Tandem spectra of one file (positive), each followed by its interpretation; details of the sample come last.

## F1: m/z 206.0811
206.0808 8 C11H12NO3+ (precursor)
188.0704 15 C11H10NO2+ loss of H2O
175.0388 11 C10H7O3+ loss of CH5N
147.0439 8 C9H7O2+ loss of C2H5NO
146.0599 15 C9H8NO+ loss of C2H4O2
120.0807 100 C8H10N+ loss of C3H2O3
119.0491 9 C8H7O+ loss of C3H5NO2
118.0650 15 C8H8N+ loss of C3H4O3
103.0541 4 C8H7+
91.0541 6 C7H7+
Assignment: Likely formula C11H11NO3 ([M+H]+, ion C11H12NO3+). tR 156 s.

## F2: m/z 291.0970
245.0918 98 C13H13N2O3+ loss of CH2O2
227.0814 88 C13H11N2O2+ loss of CH2O2 + H2O
201.1020 26
188.0704 94 C11H10NO2+
185.0706 44
184.0756 30 C12H10NO+
170.0599 42 C11H8NO+
159.0916 100 C10H11N2+
146.0599 18 C9H8NO+
130.0650 99 C9H8N+
Assignment: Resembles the [M+H]+ spectrum of 3-hydroxypropionyl tryptophan (O=C(CCO)NC(Cc1c[nH]c2ccccc12)C(=O)O, m/z 277.1183); the precursor differs by +O -H2. So [M+H]+ of C14H14N2O5. The link is tentative. tR 173 s.

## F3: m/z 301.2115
301.2151 40 C15H29N2O4+ (precursor)
283.2015 73 C15H27N2O3+ loss of H2O
265.1902 44 C15H25N2O2+ loss of 2 H2O
155.1065 78 C9H15O2+
144.0807 61 C10H10N+
130.0862 51 C6H12NO2+
107.0490 41 C7H7O+
95.0855 53 C7H11+
86.0964 48 C5H12N+
84.0808 100 C5H10N+
Assignment: Best ion formula, uncertain: C15H29N2O4+. tR 170 s.
Structure candidates for C15H28N2O4 [M+H]+, most likely first: 0.08 6-amino-2-(8-oxononanoylamino)hexanoic acid, CC(=O)CCCCCCC(=O)NC(CCCCN)C(=O)O | 0.05 6-amino-2-(9-oxononanoylamino)hexanoic acid, NCCCCC(NC(=O)CCCCCCCC=O)C(=O)O | 0.87 none of these

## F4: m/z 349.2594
349.2597 100 C19H33N4O2+ (precursor)
275.1749 28 C16H23N2O2+ loss of C3H10N2
204.1017 58 C12H14NO2+
166.0860 11 C9H12NO2+
147.0439 63 C9H7O2+
129.1385 77 C7H17N2+
120.0807 21 C8H10N+
112.1120 89 C7H14N+
84.0808 20 C5H10N+
84.0445 23 C4H6NO+
Assignment: Likely formula C19H32N4O2 ([M+H]+, ion C19H33N4O2+). tR 161 s.
Structure candidates for C19H32N4O2 [M+H]+, most likely first: 0.19 NCCCNCCCCNCCCNC(=O)C=Cc1ccc(O)cc1 (in silico) | 0.13 NCCCNCCCCNCCCNC(=O)C=Cc1cccc(O)c1 | 0.68 none of these

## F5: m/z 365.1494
365.1538 12
291.0649 8 C18H11O4+ loss of C3H10N2
266.0890 9
265.0856 100 C17H13O3+
146.0360 10
145.0281 7 C9H5O2+
120.0570 45 C8H8O+•
119.0491 55 C8H7O+
91.0542 12 C7H7+
84.0808 7 C5H10N+
Assignment: Formula C21H20N2O4 ([M+H]+), rings plus double bonds: 13. No structure assigned. tR 163 s.

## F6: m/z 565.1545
511.1228 35 C26H23O11+ loss of 3 H2O
427.1023 49 C22H19O9+
409.0916 69
391.0807 55
379.0810 100
349.0703 67
337.0702 48 C19H13O6+
325.0703 70 C18H13O6+
307.0593 39 C18H11O5+
295.0594 64 C17H11O5+
Assignment: C26H28O14, seen as [M+H]+. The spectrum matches Isoschaftoside, O=c1cc(-c2ccc(O)cc2)oc2c(C3OC(CO)C(O)C(O)C3O)c(O)c(C3OCC(O)C(O)C3O)c(O)c12 (MSI level 2). The spectrum does not separate it from Schaftoside (O=c1cc(-c2ccc(O)cc2)oc2c(C3OCC(O)C(O)C3O)c(O)c(C3OC(CO)C(O)C(O)C3O)c(O)c12). (Phenylpropanoids and polyketides > Flavonoids). tR 160 s.

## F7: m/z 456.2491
438.2377 45 C25H32N3O4+ loss of H2O
318.1801 19 C17H24N3O3+
292.2012 52 C16H26N3O2+
204.1017 70 C12H14NO2+
155.1175 20 C8H15N2O+
147.0439 100 C9H7O2+
86.0965 29 C5H12N+
84.0809 31 C5H10N+
72.0810 47 C4H10N+
70.0653 39 C4H8N+
Assignment: Likely formula C25H33N3O5 ([M+H]+, ion C25H34N3O5+). tR 152 s.

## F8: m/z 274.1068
274.1068 100 C15H16NO4+ (precursor)
228.1958 5
228.1018 73 C14H14NO2+ loss of CH2O2
201.0909 6 C13H13O2+ loss of C2H3NO2
159.0919 5
153.0182 18 C7H5O4+
147.0438 10 C9H7O2+
112.0868 6
84.0808 10 C5H10N+
70.0654 18 C4H8N+
Assignment: Likely formula C15H15NO4 ([M+H]+, ion C15H16NO4+). tR 159 s.

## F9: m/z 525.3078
525.3080 81 C29H41N4O5+ (precursor)
234.1124 48 C13H16NO3+
204.1020 40 C12H14NO2+
177.0545 81 C10H9O3+
147.0439 58 C9H7O2+
129.1385 100 C7H17N2+
112.1120 74 C7H14N+
86.0965 31 C5H12N+
84.0809 34 C5H10N+
70.0654 49 C4H8N+
Assignment: Likely formula C29H40N4O5 ([M+H]+, ion C29H41N4O5+). tR 166 s.
Structure candidates for C29H40N4O5 [M+H]+, most likely first: 0.24 COc1cc(C=CC(=O)N(CCCNCCCCNCCCN)C(=O)C=Cc2ccc(O)cc2)ccc1O | 0.03 COc1cc(C=CC(=O)N2CCCCNCCCNC(c3ccc(O)cc3)CC(=O)NCCC2)ccc1O (in silico) | 0.73 none of these

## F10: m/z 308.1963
308.1960 33 C16H26N3O3+ (precursor)
291.1696 23 C16H23N2O3+ loss of NH3
237.1231 10 C12H17N2O3+ loss of C4H9N
221.0999 5
220.0967 100 C12H14NO3+ loss of C4H12N2
177.0544 7 C10H9O3+
163.0388 39 C9H7O3+
162.0218 4
122.0711 7 C6H8N3+
72.0810 50 C4H10N+
Assignment: Composition C16H26N3O3+; not identified further. tR 170 s.

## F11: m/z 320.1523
274.1467 9 C13H24NO3S+ loss of CH2O2
206.0481 30 C7H12NO4S+
160.0427 12 C6H10NO2S+
158.0446 7 C6H8NO4+
133.0319 9
132.0290 100 C4H6NO4+
104.0343 6 C3H6NO3+
86.0965 8 C5H12N+
86.0236 16 C3H4NO2+
61.0110 9 C2H5S+
Assignment: Likely formula C14H25NO5S ([M+H]+, ion C14H26NO5S+). Likely class: Carboxylic acids and derivatives. tR 171 s.
Structure candidates for C14H25NO5S [M+H]+, most likely first: 0.17 CCCCCC(=O)CC(NC(CCSC)C(=O)O)C(=O)O (in silico) | 0.83 none of these

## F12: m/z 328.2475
328.2477 100 C18H34NO4+ (precursor)
251.1638 37 C15H23O3+ loss of C3H11NO
163.0753 15 C10H11O2+
142.0862 90 C7H12NO2+
137.0597 20 C8H9O2+
135.1167 28 C10H15+
121.1011 20 C9H13+
107.0854 17 C8H11+
89.0233 26 C3H5O3+
73.0286 30 C3H5O2+
Assignment: Best ion formula, uncertain: C18H34NO4+. tR 171 s.

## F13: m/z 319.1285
319.1278 16 C16H19N2O5+ (precursor)
302.1216 6
301.1177 92 C16H17N2O4+ loss of H2O
273.1227 9 C15H17N2O3+ loss of CH2O2
260.1097 6
259.1074 100 C14H15N2O3+ loss of C2H4O2
256.0959 6 C15H14NO3+ loss of CH5NO2
255.1126 6 C15H15N2O2+ loss of CH2O2 + H2O
214.0867 7 C13H12NO2+
146.0599 8 C9H8NO+
Assignment: Composition C16H19N2O5+; not identified further. tR 175 s.

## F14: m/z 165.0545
148.0474 5
147.0802 4
147.0439 100 C9H7O2+ loss of H2O
120.0807 13
119.0490 26 C8H7O+ loss of CH2O2
91.0541 7 C7H7+ loss of C2H2O3
Assignment: p-coumaric acid, C9H8O3, [M+H]+, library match (level 2). SMILES O=C(O)C=Cc1ccc(O)cc1 The isomer 3-hydroxycinnamic acid (O=C(O)C=Cc1cccc(O)c1) fits about as well. Class: Phenylpropanoids and polyketides / Cinnamic acids and derivatives. tR 158 s.

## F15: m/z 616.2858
532.2436 22 C30H34N3O6+ loss of CH8O4
220.0967 76 C12H14NO3+
216.1229 33 C10H18NO4+
204.1017 100 C12H14NO2+
198.1122 32 C10H16NO3+
180.1017 81 C10H14NO2+
163.0388 60 C9H7O3+
150.0912 74 C9H12NO+
147.0439 82 C9H7O2+
84.0808 21 C5H10N+
Assignment: Likely formula C31H41N3O10 ([M+H]+, ion C31H42N3O10+). tR 168 s.
Structure candidates for C31H41N3O10 [M+H]+, most likely first: 0.12 O=C(C=Cc1ccc(O)cc1)NCCCN(CCCCNCC(=O)C(O)C(O)C(O)CO)C(=O)C=Cc1ccc(O)c(O)c1 (in silico) | 0.88 none of these

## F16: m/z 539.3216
539.3221 78 C30H43N4O5+ (precursor)
319.2011 31 C18H27N2O3+
248.1277 58 C14H18NO3+
247.1438 21 C14H19N2O2+
204.1018 27 C12H14NO2+
191.0701 100 C11H11O3+
155.1177 19 C8H15N2O+
147.0439 83 C9H7O2+
129.1385 94 C7H17N2+
112.1120 73 C7H14N+
Assignment: Likely formula C30H42N4O5 ([M+H]+, ion C30H43N4O5+). tR 159 s.
Structure candidates for C30H42N4O5 [M+H]+, most likely first: 0.13 COc1ccc(C=CC(=O)N2CCCCNCCCNC(c3ccc(O)cc3)CC(=O)NCCC2)cc1OC (in silico) | 0.87 none of these

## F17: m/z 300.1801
300.1795 34 C15H26NO5+ (precursor)
283.1071 10
255.1785 6
254.1747 100 C14H24NO3+ loss of CH2O2
128.0704 25 C6H10NO2+
84.0808 8 C5H10N+
70.0654 8 C4H8N+
Assignment: Composition C15H26NO5+; not identified further. Likely class: Carboxylic acids and derivatives. tR 153 s.

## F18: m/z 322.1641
322.1643 100 C17H24NO5+ (precursor)
304.1541 29 C17H22NO4+ loss of H2O
290.0654 6
125.0960 9 C8H13O+
107.0854 6 C8H11+
97.1012 13 C7H13+
84.0807 6 C5H10N+
83.0856 8 C6H11+
72.0811 6 C4H10N+
70.0653 6 C4H8N+
Assignment: Composition C17H24NO5+; not identified further. tR 165 s.

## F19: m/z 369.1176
207.0653 8 C11H11O4+
193.0858 27 C11H13O3+
141.0180 16 C6H5O4+
137.0595 6 C8H9O2+
131.0338 6 C5H7O4+
113.0232 9 C5H5O3+
97.0284 10 C5H5O2+
91.0542 100 C7H7+
85.0285 18 C4H5O2+
73.0286 8 C3H5O2+
Assignment: Composition C17H21O9+; not identified further. Likely class: Organooxygen compounds. tR 159 s.

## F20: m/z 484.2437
484.2437 32 C26H34N3O6+ (precursor)
322.2119 43 C17H28N3O3+
308.1960 31 C16H26N3O3+
305.1849 14 C17H25N2O3+
234.1122 60 C13H16NO3+
220.0967 45 C12H14NO3+
177.0544 100 C10H9O3+
163.0388 36 C9H7O3+
145.0282 25 C9H5O2+
72.0810 33 C4H10N+
Assignment: Composition C26H34N3O6+; not identified further. tR 174 s.

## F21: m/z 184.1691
184.1693 100 C11H22NO+ (precursor)
166.1591 33 C11H20N+ loss of H2O
161.0117 12
153.0546 26
125.0595 19
86.0965 86 C5H12N+ loss of C6H10O
84.0808 24 C5H10N+
72.0810 37 C4H10N+
70.0653 38 C4H8N+
69.0700 12 C5H9+
Assignment: Composition C11H22NO+; not identified further. tR 164 s.

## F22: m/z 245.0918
245.0915 18 C13H13N2O3+ (precursor)
227.0814 44 C13H11N2O2+ loss of H2O
201.1019 14 C12H13N2O+ loss of CO2
200.0704 10 C12H10NO2+ loss of CH3NO
185.0706 42 C11H9N2O+ loss of C2H4O2
184.0755 21 C12H10NO+ loss of CH3NO2
159.0916 100 C10H11N2+ loss of C3H2O3
132.0807 23 C9H10N+
120.0807 10 C8H10N+
70.0654 9 C4H8N+
Assignment: Composition C13H13N2O3+; not identified further. tR 173 s.

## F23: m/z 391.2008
260.1060 25 C10H18N3O3S+
243.1323 7
243.0790 13 C10H15N2O3S+
242.1491 14 C11H20N3O3+
149.0742 29 C5H13N2OS+
104.0527 100 C4H10NS+
86.0964 8 C5H12N+
84.0807 12 C5H10N+
70.0654 10 C4H8N+
56.0499 22 C3H6N+
Assignment: Likely formula C16H30N4O5S ([M+H]+, ion C16H31N4O5S+). Likely class: Carboxylic acids and derivatives. tR 154 s.

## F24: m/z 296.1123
166.0861 34 C9H12NO2+
120.0807 100 C8H10N+
85.0284 23 C4H5O2+
Assignment: Likely formula C14H17NO6 ([M+H]+, ion C14H18NO6+). Likely class: Carboxylic acids and derivatives. tR 154 s.
Structure candidates for C14H17NO6 [M+H]+, most likely first: 0.20 O=C(CCC(O)C(=O)O)NC(Cc1ccccc1)C(=O)O (in silico) | 0.03 2-[[(1R)-1-carboxy-2-phenylethyl]amino]pentanedioic acid, O=C(O)CCC(NC(Cc1ccccc1)C(=O)O)C(=O)O | 0.77 none of these

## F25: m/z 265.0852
265.0855 24 C17H13O3+ (precursor)
146.0361 20 C9H6O2+•
145.0281 9 C9H5O2+
136.0616 5
122.0711 12
121.0282 6 C7H5O2+
120.0570 76 C8H8O+•
119.0491 100 C8H7O+
117.0333 6 C8H5O+
91.0541 48 C7H7+
Assignment: Composition C17H13O3+; not identified further. tR 158 s.

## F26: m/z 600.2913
600.2905 12 C31H42N3O9+ (precursor)
454.2546 7 C22H36N3O7+
438.2373 4 C25H32N3O4+
292.2014 7 C16H26N3O2+
274.1906 6 C16H24N3O+
204.1018 44 C12H14NO2+
203.1176 7 C12H15N2O+
147.0439 100 C9H7O2+
72.0810 12 C4H10N+
70.0654 5 C4H8N+
Assignment: Likely formula C31H41N3O9 ([M+H]+, ion C31H42N3O9+). Likely class: Organooxygen compounds. tR 156 s.

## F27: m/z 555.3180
555.3190 85 C30H43N4O6+ (precursor)
319.2018 32 C18H27N2O3+
248.1275 61 C14H18NO3+
191.0699 100 C11H11O3+
163.0389 47 C9H7O3+
129.1385 99 C7H17N2+
112.1120 87 C7H14N+
86.0963 34 C5H12N+
84.0808 47 C5H10N+
70.0654 63 C4H8N+
Assignment: Likely formula C30H42N4O6 ([M+H]+, ion C30H43N4O6+). tR 152 s.

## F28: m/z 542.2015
542.2013 13 C28H32NO10+ (precursor)
288.1434 5 C13H22NO6+
256.0681 6
255.0648 100 C15H11O4+
144.1018 6 C7H14NO2+
84.0808 24 C5H10N+
Assignment: Composition C28H32NO10+; not identified further. Likely class: Isoflavonoids. tR 176 s.

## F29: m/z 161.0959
161.0959 100 C11H13O+ (precursor)
159.0804 4
146.0724 3 C10H10O+•
143.0854 15 C11H11+ loss of H2O
133.1010 8 C10H13+ loss of CO
133.0647 3 C9H9O+ loss of C2H4
128.0618 7 C10H8+•
119.0854 3 C9H11+ loss of C2H2O
105.0698 11 C8H9+ loss of C3H4O
91.0541 3 C7H7+ loss of C4H6O
Assignment: Composition C11H13O+; not identified further. Possibly formed in the source. tR 168 s.

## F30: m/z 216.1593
216.1595 22 C11H22NO3+ (precursor)
198.1486 93 C11H20NO2+ loss of H2O
180.1381 100 C11H18NO+ loss of 2 H2O
162.1277 7 C11H16N+ loss of 3 H2O
152.1433 7 C10H18N+ loss of CH2O2 + H2O
145.1009 8
135.1168 6
121.1011 6
95.0854 9 C7H11+
70.0654 7
Assignment: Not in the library, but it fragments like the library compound (CC(O)CNCCCCCC(=O)O) offset by +26.0157 = +C2H2. Ion C11H22NO3+, neutral C11H21NO3. The link is tentative. tR 159 s.

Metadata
Source given for the study: C57BL/6N
MS platform: Q Exactive
Preparation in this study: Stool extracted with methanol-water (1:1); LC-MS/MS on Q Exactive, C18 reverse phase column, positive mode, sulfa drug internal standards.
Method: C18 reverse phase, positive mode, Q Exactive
Time: pre sleep deprivation
Latitude and longitude as deposited: 42.06 N, 87.67 W
Extract: methanol-water (1:1)
Material: control food
Dataset: ONR Primary - Stool
